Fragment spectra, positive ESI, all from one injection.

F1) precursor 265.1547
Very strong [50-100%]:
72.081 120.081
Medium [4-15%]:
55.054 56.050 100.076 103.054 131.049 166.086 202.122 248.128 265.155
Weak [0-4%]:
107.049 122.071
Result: Tentative: Valylphenylalanine (C14H20N2O3, [M+H]+), OC(=O)C(Cc1ccccc1)NC(=O)C(N)C(C)C, or a close isomer. (Organic acids and derivatives / Carboxylic acids and derivatives). Retention time: 3.5 min.
Peak assignments: 55.054 C4H7+; 72.081 C4H10N+; 103.054 C8H7+; 107.049 C7H7O+; 120.081 C8H10N+; 131.049 C9H7O+; 166.086 C9H12NO2+; 265.155 precursor

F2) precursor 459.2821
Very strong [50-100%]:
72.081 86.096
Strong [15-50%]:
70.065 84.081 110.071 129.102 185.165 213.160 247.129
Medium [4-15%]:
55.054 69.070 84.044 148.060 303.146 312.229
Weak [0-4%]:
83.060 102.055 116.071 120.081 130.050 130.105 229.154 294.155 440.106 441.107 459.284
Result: Ion C21H39N4O7+, likely [M+H]+ of C21H38N4O7; structure open. Likely class: Polypeptides. (p = 0.98). Retention time: 3.5 min.
Peak assignments: 55.054 C4H7+; 69.070 C5H9+; 70.065 C4H8N+; 72.081 C4H10N+; 84.044 C4H6NO+; 84.081 C5H10N+; 86.096 C5H12N+; 110.071 C5H8N3+; 129.102 C6H13N2O+; 148.060 C5H10NO4+; 185.165 C10H21N2O+; 213.160 C11H21N2O2+; 247.129 C10H19N2O5+; 312.229 C16H30N3O3+; 459.284 precursor

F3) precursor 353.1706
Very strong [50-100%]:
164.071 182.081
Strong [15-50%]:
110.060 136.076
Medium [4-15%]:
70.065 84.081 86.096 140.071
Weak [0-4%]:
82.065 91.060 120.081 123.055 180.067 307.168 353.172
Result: Ion formula probably C17H25N2O6+. Another ion of the same compound would help confirm this. (p = 0.65). Retention time: 3.7 min.
Peak assignments: 70.065 C4H8N+; 84.081 C5H10N+; 86.096 C5H12N+; 110.060 C6H8NO+; 136.076 C8H10NO+; 140.071 C7H10NO2+; 164.071 C9H10NO2+; 182.081 C9H12NO3+; 353.172 precursor

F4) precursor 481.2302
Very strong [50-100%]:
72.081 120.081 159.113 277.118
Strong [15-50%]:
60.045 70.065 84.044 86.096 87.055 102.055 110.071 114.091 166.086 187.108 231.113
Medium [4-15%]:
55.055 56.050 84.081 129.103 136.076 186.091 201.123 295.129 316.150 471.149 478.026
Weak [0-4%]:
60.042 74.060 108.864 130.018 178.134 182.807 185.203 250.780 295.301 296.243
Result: Ion C22H33N4O8+, likely [M+H]+ of C22H32N4O8; structure open. Likely class: Polypeptides. (p = 0.99). Retention time: 3.9 min.
Candidates for C22H32N4O8 [M+H]+, with the chance of each: CC(C)C(NC(=O)C(N)CO)C(=O)NC(CCC(=O)O)C(=O)NC(Cc1ccccc1)C(=O)O (in silico) (22%); something else (78%)
Peak assignments: 55.055 C4H7+; 56.050 C3H6N+; 60.045 C2H6NO+; 70.065 C4H8N+; 72.081 C4H10N+; 84.044 C4H6NO+; 84.081 C5H10N+; 86.096 C5H12N+; 87.055 C3H7N2O+; 102.055 C4H8NO2+; 110.071 C5H8N3+; 114.091 C6H12NO+; 120.081 C8H10N+; 129.103 C6H13N2O+; 136.076 C8H10NO+; 159.113 C7H15N2O2+; 166.086 C9H12NO2+; 186.091 C12H12NO+; 187.108 C8H15N2O3+; 201.123 C9H17N2O3+; 231.113 C13H15N2O2+; 277.118 C14H17N2O4+; 295.129 C14H19N2O5+; 316.150 C13H22N3O6+

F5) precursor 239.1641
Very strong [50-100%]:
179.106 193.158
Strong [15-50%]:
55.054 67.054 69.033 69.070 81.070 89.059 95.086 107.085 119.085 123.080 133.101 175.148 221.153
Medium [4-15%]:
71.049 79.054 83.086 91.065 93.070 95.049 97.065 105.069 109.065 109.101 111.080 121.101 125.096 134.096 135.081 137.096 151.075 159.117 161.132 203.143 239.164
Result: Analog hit: Walleminone | C=C1CC(O)C(O)C(C)C(=O)CC2C1CC2(C)C | [M+H]+ | delta -14.0157 | -CH2. Likely C14H22O3, observed as [M+H]+. Treat the relationship as a lead only. Retention time: 4.3 min.
Peak assignments: 55.054 C4H7+; 67.054 C5H7+; 69.033 C4H5O+; 69.070 C5H9+; 71.049 C4H7O+; 79.054 C6H7+; 81.070 C6H9+; 83.086 C6H11+; 93.070 C7H9+; 95.049 C6H7O+; 95.086 C7H11+; 97.065 C6H9O+; 105.069 C8H9+; 107.085 C8H11+; 109.065 C7H9O+; 109.101 C8H13+; 111.080 C7H11O+; 119.085 C9H11+; 121.101 C9H13+; 123.080 C8H11O+; 125.096 C8H13O+; 133.101 C10H13+; 135.081 C9H11O+; 137.096 C9H13O+; 151.075 C9H11O2+; 161.132 C12H17+; 175.148 C13H19+; 179.106 C11H15O2+; 193.158 C13H21O+; 203.143 C14H19O+; 221.153 C14H21O2+; 239.164 precursor

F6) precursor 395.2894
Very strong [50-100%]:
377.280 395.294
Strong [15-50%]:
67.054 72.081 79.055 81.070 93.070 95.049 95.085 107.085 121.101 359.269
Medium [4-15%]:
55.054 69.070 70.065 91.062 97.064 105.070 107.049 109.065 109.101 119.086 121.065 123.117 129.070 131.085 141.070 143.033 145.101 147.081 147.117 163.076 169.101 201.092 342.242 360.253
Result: No confident match or formula. Retention time: 4.6 min.

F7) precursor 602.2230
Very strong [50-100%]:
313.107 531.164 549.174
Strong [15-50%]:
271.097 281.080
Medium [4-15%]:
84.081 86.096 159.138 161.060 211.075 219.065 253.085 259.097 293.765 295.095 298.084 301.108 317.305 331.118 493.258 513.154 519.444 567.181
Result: Ion C30H36NO12+, likely [M+NH4]+ of C30H32O12; structure open. (p = 0.94). Retention time: 4.8 min.
Peak assignments: 159.138 C9H19O2+; 161.060 C10H9O2+; 211.075 C14H11O2+; 219.065 C12H11O4+; 253.085 C16H13O3+; 271.097 C16H15O4+; 281.080 C17H13O4+; 295.095 C18H15O4+; 301.108 C17H17O5+; 313.107 C18H17O5+; 331.118 C18H19O6+; 513.154 C30H25O8+; 531.164 C30H27O9+; 549.174 C30H29O10+

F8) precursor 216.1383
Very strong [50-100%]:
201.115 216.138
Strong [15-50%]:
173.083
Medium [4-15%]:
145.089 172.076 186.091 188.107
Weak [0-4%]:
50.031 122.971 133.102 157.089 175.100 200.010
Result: Ion formula C14H18NO+; adduct and structure open. (p = 0.98). Retention time: 4.8 min.
Peak assignments: 172.076 C11H10NO+; 173.083 C11H11NO+•; 186.091 C12H12NO+; 188.107 C12H14NO+; 201.115 C13H15NO+•; 216.138 precursor

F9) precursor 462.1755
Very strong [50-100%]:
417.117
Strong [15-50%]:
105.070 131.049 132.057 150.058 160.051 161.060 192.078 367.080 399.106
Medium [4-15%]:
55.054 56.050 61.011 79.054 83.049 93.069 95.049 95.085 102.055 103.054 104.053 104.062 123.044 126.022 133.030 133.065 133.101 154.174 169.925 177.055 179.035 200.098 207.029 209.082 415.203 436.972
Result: Ion C23H28NO9+, likely [M+NH4]+ of C23H24O9; structure open. (p = 0.92). Retention time: 4.9 min.
Peak assignments: 55.054 C4H7+; 79.054 C6H7+; 83.049 C5H7O+; 93.069 C7H9+; 95.049 C6H7O+; 95.085 C7H11+; 103.054 C8H7+; 105.070 C8H9+; 123.044 C7H7O2+; 131.049 C9H7O+; 132.057 C9H8O+•; 133.065 C9H9O+; 133.101 C10H13+; 160.051 C10H8O2+•; 161.060 C10H9O2+; 177.055 C10H9O3+; 179.035 C9H7O4+; 192.078 C11H12O3+•; 207.029 C10H7O5+; 367.080 C20H15O7+; 417.117 C21H21O9+

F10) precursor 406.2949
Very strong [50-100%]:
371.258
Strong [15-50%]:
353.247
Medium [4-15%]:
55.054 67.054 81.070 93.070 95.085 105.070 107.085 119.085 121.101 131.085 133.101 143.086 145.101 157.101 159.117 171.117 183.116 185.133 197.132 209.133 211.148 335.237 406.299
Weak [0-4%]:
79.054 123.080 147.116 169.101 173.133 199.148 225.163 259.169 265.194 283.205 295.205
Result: Level 3: related to the [M+NH4]+ ion of 3-Dehydrocholic acid, CC(CCC(=O)O)C1CCC2C3C(O)CC4CC(=O)CCC4(C)C3CC(O)C12C, with -H2O (-18.0106 Da). Ion formula C24H40NO4+. The link is tentative. Retention time: 5.4 min.
Peak assignments: 55.054 C4H7+; 67.054 C5H7+; 79.054 C6H7+; 81.070 C6H9+; 93.070 C7H9+; 95.085 C7H11+; 105.070 C8H9+; 107.085 C8H11+; 119.085 C9H11+; 121.101 C9H13+; 123.080 C8H11O+; 131.085 C10H11+; 133.101 C10H13+; 143.086 C11H11+; 145.101 C11H13+; 147.116 C11H15+; 157.101 C12H13+; 159.117 C12H15+; 169.101 C13H13+; 171.117 C13H15+; 173.133 C13H17+; 183.116 C14H15+; 185.133 C14H17+; 197.132 C15H17+; 199.148 C15H19+; 209.133 C16H17+; 211.148 C16H19+; 259.169 C17H23O2+; 335.237 C24H31O+; 353.247 C24H33O2+; 371.258 C24H35O3+; 406.299 precursor

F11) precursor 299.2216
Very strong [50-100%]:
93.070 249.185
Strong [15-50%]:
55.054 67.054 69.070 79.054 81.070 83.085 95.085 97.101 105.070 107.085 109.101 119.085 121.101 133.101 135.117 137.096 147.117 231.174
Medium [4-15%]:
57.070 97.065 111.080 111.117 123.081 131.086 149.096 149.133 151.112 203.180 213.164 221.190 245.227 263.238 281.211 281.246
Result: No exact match. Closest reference: FA 18:2;O ([M+H]+ 297.2424), shifted by +1.9793 (+O -CH2). That gives C17H30O4 ([M+H]+). The link is tentative. Retention time: 6.2 min.
Peak assignments: 55.054 C4H7+; 57.070 C4H9+; 67.054 C5H7+; 69.070 C5H9+; 79.054 C6H7+; 81.070 C6H9+; 83.085 C6H11+; 93.070 C7H9+; 95.085 C7H11+; 97.065 C6H9O+; 97.101 C7H13+; 105.070 C8H9+; 107.085 C8H11+; 109.101 C8H13+; 111.080 C7H11O+; 111.117 C8H15+; 119.085 C9H11+; 121.101 C9H13+; 123.081 C8H11O+; 131.086 C10H11+; 133.101 C10H13+; 135.117 C10H15+; 137.096 C9H13O+; 147.117 C11H15+; 149.096 C10H13O+; 149.133 C11H17+; 151.112 C10H15O+; 281.211 C17H29O3+

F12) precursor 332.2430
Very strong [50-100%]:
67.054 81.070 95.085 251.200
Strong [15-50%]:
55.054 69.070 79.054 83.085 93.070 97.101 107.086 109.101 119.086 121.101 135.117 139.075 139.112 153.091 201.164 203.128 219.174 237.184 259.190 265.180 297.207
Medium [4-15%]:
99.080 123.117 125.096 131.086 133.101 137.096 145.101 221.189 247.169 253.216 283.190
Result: Ion formula C17H34NO5+; adduct and structure open. (p = 0.98). Retention time: 6.4 min.
Peak assignments: 55.054 C4H7+; 67.054 C5H7+; 69.070 C5H9+; 79.054 C6H7+; 81.070 C6H9+; 83.085 C6H11+; 93.070 C7H9+; 95.085 C7H11+; 97.101 C7H13+; 99.080 C6H11O+; 107.086 C8H11+; 109.101 C8H13+; 119.086 C9H11+; 121.101 C9H13+; 123.117 C9H15+; 125.096 C8H13O+; 131.086 C10H11+; 133.101 C10H13+; 135.117 C10H15+; 137.096 C9H13O+; 139.075 C8H11O2+; 139.112 C9H15O+; 145.101 C11H13+; 153.091 C9H13O2+; 201.164 C15H21+; 203.128 C10H19O4+; 219.174 C15H23O+; 221.189 C15H25O+; 237.184 C15H25O2+; 247.169 C16H23O2+; 251.200 C16H27O2+; 253.216 C16H29O2+; 259.190 C14H27O4+; 265.180 C16H25O3+; 283.190 C16H27O4+

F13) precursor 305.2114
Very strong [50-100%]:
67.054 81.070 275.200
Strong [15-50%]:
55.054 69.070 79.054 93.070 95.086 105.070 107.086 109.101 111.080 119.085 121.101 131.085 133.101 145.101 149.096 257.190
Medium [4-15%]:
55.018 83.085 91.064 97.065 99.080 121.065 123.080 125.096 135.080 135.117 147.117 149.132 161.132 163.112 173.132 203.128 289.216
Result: Ion formula C19H29O3+; adduct and structure open. (p = 0.99). Retention time: 6.8 min.
Peak assignments: 55.018 C3H3O+; 55.054 C4H7+; 67.054 C5H7+; 69.070 C5H9+; 79.054 C6H7+; 81.070 C6H9+; 83.085 C6H11+; 93.070 C7H9+; 95.086 C7H11+; 97.065 C6H9O+; 99.080 C6H11O+; 105.070 C8H9+; 107.086 C8H11+; 109.101 C8H13+; 111.080 C7H11O+; 119.085 C9H11+; 121.065 C8H9O+; 121.101 C9H13+; 123.080 C8H11O+; 125.096 C8H13O+; 131.085 C10H11+; 133.101 C10H13+; 135.080 C9H11O+; 135.117 C10H15+; 145.101 C11H13+; 147.117 C11H15+; 149.096 C10H13O+; 149.132 C11H17+; 161.132 C12H17+; 163.112 C11H15O+; 173.132 C13H17+; 257.190 C18H25O+; 275.200 C18H27O2+

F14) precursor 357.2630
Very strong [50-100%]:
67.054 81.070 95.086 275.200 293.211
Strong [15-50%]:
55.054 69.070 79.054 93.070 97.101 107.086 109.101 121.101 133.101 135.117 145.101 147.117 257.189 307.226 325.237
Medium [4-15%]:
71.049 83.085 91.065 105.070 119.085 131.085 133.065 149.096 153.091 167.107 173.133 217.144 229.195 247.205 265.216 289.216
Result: Ion C20H37O5+, likely [M+H]+ of C20H36O5; structure open. (p = 0.91). Retention time: 6.8 min.
Peak assignments: 55.054 C4H7+; 67.054 C5H7+; 69.070 C5H9+; 71.049 C4H7O+; 79.054 C6H7+; 81.070 C6H9+; 83.085 C6H11+; 93.070 C7H9+; 95.086 C7H11+; 97.101 C7H13+; 105.070 C8H9+; 107.086 C8H11+; 109.101 C8H13+; 119.085 C9H11+; 121.101 C9H13+; 131.085 C10H11+; 133.065 C9H9O+; 133.101 C10H13+; 135.117 C10H15+; 145.101 C11H13+; 147.117 C11H15+; 149.096 C10H13O+; 153.091 C9H13O2+; 167.107 C10H15O2+; 173.133 C13H17+; 217.144 C11H21O4+; 229.195 C17H25+; 247.205 C17H27O+; 265.216 C17H29O2+; 275.200 C18H27O2+; 289.216 C19H29O2+; 293.211 C18H29O3+; 307.226 C19H31O3+; 325.237 C19H33O4+

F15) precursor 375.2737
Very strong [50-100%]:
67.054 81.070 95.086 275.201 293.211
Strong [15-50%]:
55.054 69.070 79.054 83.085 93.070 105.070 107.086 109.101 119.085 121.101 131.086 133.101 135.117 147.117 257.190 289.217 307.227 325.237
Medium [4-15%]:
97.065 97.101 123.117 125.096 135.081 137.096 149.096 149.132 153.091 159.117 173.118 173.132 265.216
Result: Ion C20H39O6+, likely [M+H]+ of C20H38O6; structure open. Likely class: Fatty Acyls. (p = 0.99). Retention time: 6.8 min.
Candidates for C20H38O6 [M+H]+, with the chance of each: Dimethyl (+/-)-phloionate, COC(=O)CCCCCCCC(O)C(O)CCCCCCCC(=O)OC (11%); something else (89%)
Peak assignments: 55.054 C4H7+; 67.054 C5H7+; 69.070 C5H9+; 79.054 C6H7+; 81.070 C6H9+; 83.085 C6H11+; 93.070 C7H9+; 95.086 C7H11+; 97.065 C6H9O+; 97.101 C7H13+; 105.070 C8H9+; 107.086 C8H11+; 109.101 C8H13+; 119.085 C9H11+; 121.101 C9H13+; 123.117 C9H15+; 125.096 C8H13O+; 131.086 C10H11+; 133.101 C10H13+; 135.081 C9H11O+; 135.117 C10H15+; 137.096 C9H13O+; 147.117 C11H15+; 149.096 C10H13O+; 149.132 C11H17+; 153.091 C9H13O2+; 159.117 C12H15+; 173.118 C9H17O3+; 173.132 C13H17+; 257.190 C18H25O+; 265.216 C17H29O2+; 275.201 C18H27O2+; 289.217 C19H29O2+; 293.211 C18H29O3+; 307.227 C19H31O3+; 325.237 C19H33O4+

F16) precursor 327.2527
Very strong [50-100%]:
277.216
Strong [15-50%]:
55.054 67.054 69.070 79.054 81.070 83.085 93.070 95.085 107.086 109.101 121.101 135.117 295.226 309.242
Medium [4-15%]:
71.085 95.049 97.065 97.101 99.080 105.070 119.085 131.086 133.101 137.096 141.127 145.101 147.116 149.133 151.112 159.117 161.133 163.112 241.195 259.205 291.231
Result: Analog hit: FA 18:1;O2 | [M+H]+ | delta +12.0000 | +C. Ion C19H35O4+, neutral C19H34O4. The scaffold is a hypothesis. Retention time: 6.8 min.
Peak assignments: 55.054 C4H7+; 67.054 C5H7+; 69.070 C5H9+; 71.085 C5H11+; 79.054 C6H7+; 81.070 C6H9+; 83.085 C6H11+; 93.070 C7H9+; 95.049 C6H7O+; 95.085 C7H11+; 97.065 C6H9O+; 97.101 C7H13+; 105.070 C8H9+; 107.086 C8H11+; 109.101 C8H13+; 119.085 C9H11+; 121.101 C9H13+; 131.086 C10H11+; 133.101 C10H13+; 135.117 C10H15+; 137.096 C9H13O+; 145.101 C11H13+; 147.116 C11H15+; 149.133 C11H17+; 151.112 C10H15O+; 159.117 C12H15+; 161.133 C12H17+; 291.231 C19H31O2+

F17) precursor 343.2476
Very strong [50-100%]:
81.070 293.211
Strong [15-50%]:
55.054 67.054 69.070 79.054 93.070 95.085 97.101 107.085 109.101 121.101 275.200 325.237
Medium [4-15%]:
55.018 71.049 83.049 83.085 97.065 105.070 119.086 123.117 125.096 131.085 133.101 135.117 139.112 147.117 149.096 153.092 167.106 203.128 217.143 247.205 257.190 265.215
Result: Level 3: related to FA 18:2;O, with +CH2O2 (+46.0055 Da). Ion C19H35O5+, neutral C19H34O5. Treat the relationship as a lead only. Retention time: 6.9 min.
Peak assignments: 55.018 C3H3O+; 55.054 C4H7+; 67.054 C5H7+; 69.070 C5H9+; 71.049 C4H7O+; 79.054 C6H7+; 81.070 C6H9+; 83.049 C5H7O+; 83.085 C6H11+; 93.070 C7H9+; 95.085 C7H11+; 97.065 C6H9O+; 97.101 C7H13+; 105.070 C8H9+; 107.085 C8H11+; 109.101 C8H13+; 119.086 C9H11+; 121.101 C9H13+; 123.117 C9H15+; 125.096 C8H13O+; 131.085 C10H11+; 133.101 C10H13+; 135.117 C10H15+; 139.112 C9H15O+; 147.117 C11H15+; 153.092 C9H13O2+; 167.106 C10H15O2+; 325.237 C19H33O4+

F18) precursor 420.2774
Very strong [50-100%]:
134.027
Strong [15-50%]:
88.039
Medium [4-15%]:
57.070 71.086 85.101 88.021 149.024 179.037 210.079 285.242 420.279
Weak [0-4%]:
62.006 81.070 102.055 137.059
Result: Ion formula probably C21H42NO5S+. (p = 0.58). Retention time: 7.0 min.
Peak assignments: 57.070 C4H9+; 71.086 C5H11+; 85.101 C6H13+; 88.021 C3H6NS+; 88.039 C3H6NO2+; 134.027 C4H8NO2S+; 149.024 C8H5O3+; 179.037 C6H11O4S+; 210.079 C7H16NO4S+; 285.242 C17H33O3+; 420.279 precursor

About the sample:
Organism: Mus musculus
MS platform: Q Exactive
Preparation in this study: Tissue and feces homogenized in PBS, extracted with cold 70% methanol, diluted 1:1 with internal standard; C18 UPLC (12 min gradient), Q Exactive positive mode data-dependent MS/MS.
Genotype: heterozygous Baat knockout
Material: feces
Extract: 70% methanol
Dataset: BAAT knockout mouse metabolome
Keywords: Mouse, bile acid, BAAT
